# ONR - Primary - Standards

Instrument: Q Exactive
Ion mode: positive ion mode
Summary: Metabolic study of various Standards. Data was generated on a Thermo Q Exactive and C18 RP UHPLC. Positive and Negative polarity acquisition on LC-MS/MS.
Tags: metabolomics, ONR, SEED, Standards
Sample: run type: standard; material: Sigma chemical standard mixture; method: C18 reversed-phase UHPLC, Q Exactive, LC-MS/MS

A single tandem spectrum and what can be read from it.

spec = Spectrum(title="F1", prec_mz=235.0209, rt_seconds=15, charge="1+", mz=np.array([76.040, 86.006, 99.014, 100.022, 105.978, 116.017, 130.050, 131.994, 144.011, 155.046, 189.015, 202.041, 235.021]), height=np.array([69, 92, 61, 216, 40, 77, 64, 1000, 34, 36, 162, 137, 359]), label=["C2H6NO2+", "C3H4NS+", "", "C4H6NS+", "C2H4NS2+", "C4H6NOS+", "C5H8NO3+", "C4H6NS2+", "", "", "C6H9N2OS2+ (loss of CH2O2)", "C7H10N2O3S+•", "precursor"])
Call: Tentative composition C7H11N2O3S2+.
